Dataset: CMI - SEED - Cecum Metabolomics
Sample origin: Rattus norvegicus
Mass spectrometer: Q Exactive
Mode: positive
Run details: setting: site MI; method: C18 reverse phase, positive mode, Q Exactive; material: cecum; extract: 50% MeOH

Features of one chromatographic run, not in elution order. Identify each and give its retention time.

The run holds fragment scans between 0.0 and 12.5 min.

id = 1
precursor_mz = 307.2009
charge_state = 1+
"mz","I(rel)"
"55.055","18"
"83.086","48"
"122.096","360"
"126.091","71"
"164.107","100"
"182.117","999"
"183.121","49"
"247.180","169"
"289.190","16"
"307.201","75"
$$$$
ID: Tentative composition C17H27N2O3+. Elutes at 245 s.
Peaks: 83.086 C6H11+ | 122.096 C8H12N+ | 126.091 C7H12NO+ | 164.107 C10H14NO+ | 182.117 C10H16NO2+ | 247.180 C15H23N2O+ | 307.201 C17H27N2O3+ (precursor)

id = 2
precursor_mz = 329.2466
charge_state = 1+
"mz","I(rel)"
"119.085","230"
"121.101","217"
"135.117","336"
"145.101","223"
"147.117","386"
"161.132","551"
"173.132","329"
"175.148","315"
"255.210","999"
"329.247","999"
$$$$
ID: Composition C22H33O2+; not identified further. Elutes at 273 s.
Peaks: 119.085 C9H11+ | 121.101 C9H13+ | 135.117 C10H15+ | 145.101 C11H13+ | 147.117 C11H15+ | 161.132 C12H17+ | 173.132 C13H17+ | 175.148 C13H19+ | 255.210 C19H27+ | 329.247 C22H33O2+ (precursor)

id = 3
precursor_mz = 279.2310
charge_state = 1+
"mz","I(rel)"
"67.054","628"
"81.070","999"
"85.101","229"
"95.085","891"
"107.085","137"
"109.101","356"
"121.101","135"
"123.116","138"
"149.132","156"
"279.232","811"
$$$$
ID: Composition C18H31O2+; not identified further. Elutes at 274 s.
Peaks: 67.054 C5H7+ | 81.070 C6H9+ | 85.101 C6H13+ | 95.085 C7H11+ | 107.085 C8H11+ | 109.101 C8H13+ | 121.101 C9H13+ | 123.116 C9H15+ | 149.132 C11H17+ | 279.232 C18H31O2+ (precursor)

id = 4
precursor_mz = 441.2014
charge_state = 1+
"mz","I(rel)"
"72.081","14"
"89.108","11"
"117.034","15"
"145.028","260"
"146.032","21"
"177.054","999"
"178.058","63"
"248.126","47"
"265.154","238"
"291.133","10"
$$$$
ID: Putatively Diferuloyl putrescine (C24H28N2O6, [M+H]+): COc1cc(C=CC(=O)NCCCCNC(=O)C=Cc2ccc(O)c(OC)c2)ccc1O. Elutes at 226 s.
Peaks: 117.034 C8H5O+ | 145.028 C9H5O2+ | 177.054 C10H9O3+ feruloyl acylium | 265.154 C14H21N2O3+ (piece *NCCCCNC(=O)C=Cc1ccc(O)c(OC)c1) | 291.133 C15H19N2O4+ (piece *C(=O)NCCCCNC(=O)C=Cc1ccc(O)c(OC)c1)

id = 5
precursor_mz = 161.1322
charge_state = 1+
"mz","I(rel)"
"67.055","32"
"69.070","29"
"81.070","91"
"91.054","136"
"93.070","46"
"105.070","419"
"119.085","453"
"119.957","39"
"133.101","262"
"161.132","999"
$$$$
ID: Composition C12H17+; not identified further. May be an in-source fragment. Elutes at 274 s.
Peaks: 67.055 C5H7+ | 69.070 C5H9+ | 81.070 C6H9+ | 91.054 C7H7+ | 93.070 C7H9+ | 105.070 C8H9+ | 119.085 C9H11+ | 133.101 C10H13+ | 161.132 C12H17+ (precursor)

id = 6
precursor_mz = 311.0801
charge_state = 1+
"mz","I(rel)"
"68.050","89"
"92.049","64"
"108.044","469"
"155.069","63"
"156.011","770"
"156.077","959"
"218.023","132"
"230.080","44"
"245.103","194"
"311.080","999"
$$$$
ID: Sulfadimethoxine, C12H14N4O4S, [M+H]+, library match (level 2). SMILES c1cc(N)ccc1S(=O)(=O)Nc1cc(OC)nc(OC)n1 The isomer Sulfadoxine (COc1ncnc(NS(=O)(=O)c2ccc(N)cc2)c1OC) fits about as well. Elutes at 214 s.
Peaks: 92.049 C6H6N+ | 108.044 C6H6NO+ | 156.011 C6H6NO2S+ | 156.077 C6H10N3O2+ | 218.023 C6H8N3O4S+ | 245.103 C12H13N4O2+ | 311.080 C12H15N4O4S+ (precursor)

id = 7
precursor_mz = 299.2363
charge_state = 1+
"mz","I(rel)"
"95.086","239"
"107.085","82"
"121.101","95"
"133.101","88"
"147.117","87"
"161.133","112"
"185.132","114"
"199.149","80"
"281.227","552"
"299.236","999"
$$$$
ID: Composition C21H31O+; not identified further. Elutes at 241 s.
Candidates, with the chance of each: 5beta-pregnan-3,20-dione, CC(=O)C1CCC2C3CCC4CC(=O)CCC4(C)C3CCC12C as [M+H-H2O]+ 0.18 | C=CC1CCC2(C)C(=CCC3C4CCC(=O)C4(C)CCC32)C1 as [M+H]+ 0.08 | something else 0.74
Peaks: 95.086 C7H11+ | 107.085 C8H11+ | 121.101 C9H13+ | 133.101 C10H13+ | 147.117 C11H15+ | 161.133 C12H17+ | 185.132 C14H17+ | 199.149 C15H19+ | 281.227 C21H29+ | 299.236 C21H31O+ (precursor)

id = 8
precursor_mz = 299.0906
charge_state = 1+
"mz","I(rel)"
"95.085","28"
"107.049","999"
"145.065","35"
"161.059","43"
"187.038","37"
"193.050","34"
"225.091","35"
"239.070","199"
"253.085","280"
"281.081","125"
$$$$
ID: Composition C17H15O5+; not identified further. Elutes at 208 s.
Peaks: 107.049 C7H7O+ | 161.059 C10H9O2+ | 239.070 C15H11O3+ | 253.085 C16H13O3+ | 281.081 C17H13O4+

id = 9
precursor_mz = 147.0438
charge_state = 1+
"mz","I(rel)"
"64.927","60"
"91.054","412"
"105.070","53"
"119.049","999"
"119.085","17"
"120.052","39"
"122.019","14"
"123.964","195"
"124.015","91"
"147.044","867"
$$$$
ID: Composition C9H7O2+; not identified further. Elutes at 229 s.
Peaks: 91.054 C7H7+ | 119.049 C8H7O+ | 147.044 C9H7O2+ (precursor)

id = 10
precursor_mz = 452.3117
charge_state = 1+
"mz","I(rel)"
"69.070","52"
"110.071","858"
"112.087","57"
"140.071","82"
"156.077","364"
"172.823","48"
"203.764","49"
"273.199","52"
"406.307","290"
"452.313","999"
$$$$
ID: Ion C24H42N3O5+, likely [M+H]+ of C24H41N3O5; structure open. Elutes at 241 s.
Candidates for C24H41N3O5 [M+H]+, with the chance of each: O=C(O)CCCCCCCCCCCCCCCCC(=O)NC(Cc1cnc[nH]1)C(=O)O (in silico) 0.12 | O=C(CCCCCCCC1OC1CCCCCCCCO)NC(Cc1cnc[nH]1)C(=O)O (in silico) 0.04 | something else 0.84
Peaks: 69.070 C5H9+ | 110.071 C5H8N3+ | 112.087 C5H10N3+ | 140.071 C7H10NO2+ | 156.077 C6H10N3O2+ | 406.307 C23H40N3O3+ | 452.313 C24H42N3O5+ (precursor)

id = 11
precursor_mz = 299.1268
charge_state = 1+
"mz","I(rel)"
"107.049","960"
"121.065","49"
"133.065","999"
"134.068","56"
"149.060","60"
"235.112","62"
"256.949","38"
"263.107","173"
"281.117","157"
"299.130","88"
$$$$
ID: Level 2: Enterolactone | C18H18O4 | [M+H]+ | O=C1OCC(Cc2cccc(O)c2)C1Cc1cccc(O)c1. Elutes at 215 s.
Peaks: 107.049 C7H7O+ (piece *Cc1cccc(O)c1) | 121.065 C8H9O+ | 133.065 C9H9O+ | 149.060 C9H9O2+ | 235.112 C17H15O+ | 263.107 C18H15O2+ | 281.117 C18H17O3+ | 299.130 C18H19O4+ (precursor)

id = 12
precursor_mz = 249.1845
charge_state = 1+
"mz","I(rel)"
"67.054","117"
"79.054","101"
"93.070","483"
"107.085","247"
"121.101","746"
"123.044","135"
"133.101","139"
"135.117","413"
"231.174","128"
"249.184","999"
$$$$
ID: Composition C16H25O2+; not identified further. Elutes at 266 s.
Peaks: 67.054 C5H7+ | 79.054 C6H7+ | 93.070 C7H9+ | 107.085 C8H11+ | 121.101 C9H13+ | 123.044 C7H7O2+ | 133.101 C10H13+ | 135.117 C10H15+ | 231.174 C16H23O+ | 249.184 C16H25O2+ (precursor)

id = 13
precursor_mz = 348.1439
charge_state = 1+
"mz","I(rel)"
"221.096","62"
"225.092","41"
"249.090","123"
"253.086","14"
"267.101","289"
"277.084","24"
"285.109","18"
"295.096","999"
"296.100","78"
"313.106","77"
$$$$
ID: Composition C18H22NO6+; not identified further. Elutes at 204 s.
Peaks: 221.096 C16H13O+ | 225.092 C15H13O2+ | 249.090 C17H13O2+ | 267.101 C17H15O3+ | 295.096 C18H15O4+ | 313.106 C18H17O5+

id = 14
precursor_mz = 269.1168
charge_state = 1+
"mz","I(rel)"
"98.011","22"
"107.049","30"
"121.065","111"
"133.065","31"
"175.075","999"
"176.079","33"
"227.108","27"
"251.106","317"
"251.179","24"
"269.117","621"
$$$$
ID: Composition C17H17O3+; not identified further. Elutes at 246 s.
Peaks: 121.065 C8H9O+ | 175.075 C11H11O2+ | 251.106 C17H15O2+ | 269.117 C17H17O3+ (precursor)

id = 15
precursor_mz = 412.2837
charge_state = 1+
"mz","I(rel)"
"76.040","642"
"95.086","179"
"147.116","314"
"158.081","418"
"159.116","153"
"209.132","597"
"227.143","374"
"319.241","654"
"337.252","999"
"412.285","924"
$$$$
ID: Ion C26H38NO3+, likely [M+H-2H2O]+ of C26H41NO5; structure open. Likely class: Steroids and steroid derivatives. Elutes at 269 s.
Peaks: 76.040 C2H6NO2+ | 95.086 C7H11+ | 147.116 C11H15+ | 158.081 C7H12NO3+ | 159.116 C12H15+ | 209.132 C16H17+ | 227.143 C16H19O+ | 319.241 C24H31+ | 337.252 C24H33O+ | 412.285 C26H38NO3+ (precursor)

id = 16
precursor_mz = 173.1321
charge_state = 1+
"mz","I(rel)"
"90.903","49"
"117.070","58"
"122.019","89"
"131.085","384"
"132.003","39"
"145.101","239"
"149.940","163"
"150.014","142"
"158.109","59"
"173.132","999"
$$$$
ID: Composition C13H17+; not identified further. May be an in-source fragment. Elutes at 271 s.
Peaks: 117.070 C9H9+ | 131.085 C10H11+ | 145.101 C11H13+ | 158.109 C12H14+• | 173.132 C13H17+ (precursor)

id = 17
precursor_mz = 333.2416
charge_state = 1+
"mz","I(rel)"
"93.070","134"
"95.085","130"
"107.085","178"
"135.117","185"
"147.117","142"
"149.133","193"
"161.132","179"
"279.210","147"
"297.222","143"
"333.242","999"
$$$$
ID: Ion C21H33O3+, likely [M+H]+ of C21H32O3; structure open. Elutes at 253 s.
Candidates for C21H32O3 [M+H]+, with the chance of each: CC12CCC3C(CCC4CC(O)CCC43C)C1CC=C2C(=O)CO (in silico) 0.10 | Alfaxalone, CC(=O)C1CCC2C3CCC4CC(O)CCC4(C)C3C(=O)CC12C 0.07 | CC(=O)C1=CC(O)C2C3CCC4CC(O)CCC4(C)C3CCC12C 0.06 | CC(=O)C1CC2C3CCC4CC(O)CCC4(C)C3CCC2(C)C1=O 0.04 | CC(=O)C12OC1CC1C3CCC4CC(O)CCC4(C)C3CCC12C 0.03 | something else 0.70
Peaks: 93.070 C7H9+ | 95.085 C7H11+ | 107.085 C8H11+ | 135.117 C10H15+ | 147.117 C11H15+ | 149.133 C11H17+ | 161.132 C12H17+ | 279.210 C21H27+ | 297.222 C21H29O+ | 333.242 C21H33O3+ (precursor)

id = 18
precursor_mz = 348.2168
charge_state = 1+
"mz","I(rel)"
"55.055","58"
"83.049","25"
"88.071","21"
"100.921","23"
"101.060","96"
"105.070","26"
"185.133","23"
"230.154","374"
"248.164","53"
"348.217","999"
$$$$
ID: Tentative composition C20H30NO4+. Elutes at 210 s.
Candidates for C20H30NO4 [M]+, with the chance of each: O=C(O)CCCCCCCC=Cc1cccc[n+]1CCCCC(=O)O (in silico) 0.13 | O=C(O)CCCCCCCC=Cc1ccc[n+](CCCCC(=O)O)c1 (in silico) 0.04 | something else 0.83
Peaks: 55.055 C4H7+ | 83.049 C5H7O+ | 101.060 C5H9O2+ | 105.070 C8H9+ | 230.154 C15H20NO+ | 248.164 C15H22NO2+ | 348.217 C20H30NO4+ (precursor)

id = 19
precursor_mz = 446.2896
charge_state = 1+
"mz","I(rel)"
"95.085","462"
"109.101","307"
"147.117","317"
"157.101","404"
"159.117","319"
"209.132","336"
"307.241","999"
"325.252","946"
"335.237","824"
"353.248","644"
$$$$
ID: Composition C26H40NO5+; not identified further. Elutes at 250 s.
Peaks: 95.085 C7H11+ | 109.101 C8H13+ | 147.117 C11H15+ | 157.101 C12H13+ | 159.117 C12H15+ | 209.132 C16H17+ | 307.241 C23H31+ | 325.252 C23H33O+ | 335.237 C24H31O+ | 353.248 C24H33O2+

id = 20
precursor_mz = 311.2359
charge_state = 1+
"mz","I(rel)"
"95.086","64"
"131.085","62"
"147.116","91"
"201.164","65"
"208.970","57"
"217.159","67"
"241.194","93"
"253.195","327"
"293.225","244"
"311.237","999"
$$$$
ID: Composition C22H31O+; not identified further. Elutes at 268 s.
Peaks: 95.086 C7H11+ | 131.085 C10H11+ | 147.116 C11H15+ | 201.164 C15H21+ | 217.159 C15H21O+ | 241.194 C18H25+ | 253.195 C19H25+ | 293.225 C22H29+ | 311.237 C22H31O+ (precursor)

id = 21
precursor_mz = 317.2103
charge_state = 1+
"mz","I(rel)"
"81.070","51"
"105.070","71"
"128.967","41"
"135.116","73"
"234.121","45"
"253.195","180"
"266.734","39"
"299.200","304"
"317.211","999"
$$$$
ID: Composition C20H29O3+; not identified further. Elutes at 260 s.
Candidates for C20H28O3 [M+H]+, with the chance of each: CC12CC34CCC5C6(C)CCCC5(COC6=O)C3C(CC1C4)O2 0.26 | C=C1CC23CC1CCC2C1(C)CCCCC2C(=O)OC(C21)C3O 0.06 | CC(C)c1ccc2c(c1)C(O)CC1C(C)(C(=O)O)CCCC21C 0.05 | Rosenonolactone, C=CC1(C)CCC2(C)C(C1)C(=O)CC1C3(C)CCCC12OC3=O 0.05 | C=CC1(C)CCC2(C)C(CCC34C(C=O)=CC(CC23)OC4O)C1 0.03 | something else 0.55
Peaks: 81.070 C6H9+ | 105.070 C8H9+ | 135.116 C10H15+ | 253.195 C19H25+ | 299.200 C20H27O2+ | 317.211 C20H29O3+ (precursor)

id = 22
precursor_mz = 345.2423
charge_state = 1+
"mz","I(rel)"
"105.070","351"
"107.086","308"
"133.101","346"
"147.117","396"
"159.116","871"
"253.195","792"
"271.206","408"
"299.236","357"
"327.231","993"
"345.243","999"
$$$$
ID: Composition C22H33O3+; not identified further. Elutes at 248 s.
Candidates, with the chance of each: Dinorhyocholic acid, CC(C(=O)O)C1CCC2C3C(O)C(O)C4CC(O)CCC4(C)C3CCC12C as [M+H-2H2O]+ 0.17 | CC1C(=O)OC2CC3C4CCC5CC6OC6CC5(C)C4CCC3(C)C21 as [M+H]+ 0.09 | CC1C(=O)OC2CC3C4CCC5CC(O)C(O)CC5(C)C4CCC3(C)C21 as [M+H-H2O]+ 0.07 | CC(C(=O)O)C1CCC2C3CC(=O)C45CC4CCC5(C)C3CCC12C as [M+H]+ 0.04 | CC1C(=O)OC2CC3C4CCC5CC(=O)CCC5(C)C4CCC3(C)C21 as [M+H]+ 0.04 | something else 0.59
Peaks: 105.070 C8H9+ | 107.086 C8H11+ | 133.101 C10H13+ | 147.117 C11H15+ | 159.116 C12H15+ | 253.195 C19H25+ | 271.206 C19H27O+ | 299.236 C21H31O+ | 327.231 C22H31O2+ | 345.243 C22H33O3+ (precursor)

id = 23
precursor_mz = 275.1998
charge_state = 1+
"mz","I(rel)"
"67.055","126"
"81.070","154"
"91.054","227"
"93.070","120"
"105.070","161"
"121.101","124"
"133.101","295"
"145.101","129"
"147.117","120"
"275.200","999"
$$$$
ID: Composition C18H27O2+; not identified further. Elutes at 256 s.
Peaks: 67.055 C5H7+ | 81.070 C6H9+ | 91.054 C7H7+ | 93.070 C7H9+ | 105.070 C8H9+ | 121.101 C9H13+ | 133.101 C10H13+ | 145.101 C11H13+ | 147.117 C11H15+ | 275.200 C18H27O2+ (precursor)

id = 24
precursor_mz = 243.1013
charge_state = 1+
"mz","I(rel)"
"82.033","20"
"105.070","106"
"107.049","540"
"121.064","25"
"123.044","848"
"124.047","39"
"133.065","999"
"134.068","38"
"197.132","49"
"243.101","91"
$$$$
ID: Neutral formula C15H14O3 ([M+H]+); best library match Equol, SMILES Oc1ccc(C2COc3cc(O)ccc3C2)cc1. Elutes at 249 s.
Peaks: 105.070 C8H9+ | 107.049 C7H7O+ hydroxybenzyl | 121.064 C8H9O+ | 123.044 C7H7O2+ | 133.065 C9H9O+ | 243.101 C15H15O3+ (precursor)

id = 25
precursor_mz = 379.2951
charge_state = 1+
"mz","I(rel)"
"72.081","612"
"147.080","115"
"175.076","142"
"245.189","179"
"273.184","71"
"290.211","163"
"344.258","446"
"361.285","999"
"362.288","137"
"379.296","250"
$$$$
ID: Ion C22H39N2O3+, likely [M+H]+ of C22H38N2O3; structure open. Elutes at 275 s.
Peaks: 72.081 C4H10N+ | 147.080 C10H11O+ | 175.076 C11H11O2+ | 245.189 C17H25O+ | 290.211 C18H28NO2+ | 344.258 C22H34NO2+ | 361.285 C22H37N2O2+ | 379.296 C22H39N2O3+ (precursor)

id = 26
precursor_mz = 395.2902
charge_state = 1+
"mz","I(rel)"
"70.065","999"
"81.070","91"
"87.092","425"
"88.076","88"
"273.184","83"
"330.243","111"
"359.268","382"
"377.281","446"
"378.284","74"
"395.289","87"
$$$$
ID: Ion C22H39N2O4+, likely [M+H]+ of C22H38N2O4; structure open. Elutes at 270 s.
Peaks: 70.065 C4H8N+ | 81.070 C6H9+ | 87.092 C4H11N2+ | 88.076 C4H10NO+ | 330.243 C21H32NO2+ | 359.268 C22H35N2O2+ | 377.281 C22H37N2O3+ | 395.289 C22H39N2O4+ (precursor)

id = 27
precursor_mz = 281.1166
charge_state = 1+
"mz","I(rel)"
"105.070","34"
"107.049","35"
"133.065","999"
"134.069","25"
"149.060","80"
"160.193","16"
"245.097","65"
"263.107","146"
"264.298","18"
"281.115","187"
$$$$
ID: Composition C18H17O3+; not identified further. Elutes at 215 s.
Peaks: 133.065 C9H9O+ | 149.060 C9H9O2+ | 245.097 C18H13O+ | 263.107 C18H15O2+ | 281.115 C18H17O3+ (precursor)

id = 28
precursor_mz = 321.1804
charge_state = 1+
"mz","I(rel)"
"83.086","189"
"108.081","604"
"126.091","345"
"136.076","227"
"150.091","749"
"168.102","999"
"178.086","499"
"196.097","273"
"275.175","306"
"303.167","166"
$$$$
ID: Ion C17H25N2O4+, likely [M+H]+ of C17H24N2O4; structure open. Elutes at 219 s.
Peaks: 83.086 C6H11+ | 108.081 C7H10N+ | 126.091 C7H12NO+ | 136.076 C8H10NO+ | 150.091 C9H12NO+ | 168.102 C9H14NO2+ | 178.086 C10H12NO2+ | 196.097 C10H14NO3+ | 275.175 C16H23N2O2+

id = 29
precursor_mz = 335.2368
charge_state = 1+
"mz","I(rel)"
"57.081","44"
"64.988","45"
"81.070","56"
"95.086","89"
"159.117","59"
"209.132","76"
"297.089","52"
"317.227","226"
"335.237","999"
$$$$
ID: Tentative composition C24H31O+. Elutes at 251 s.
Peaks: 81.070 C6H9+ | 95.086 C7H11+ | 159.117 C12H15+ | 209.132 C16H17+ | 317.227 C24H29+ | 335.237 C24H31O+ (precursor)
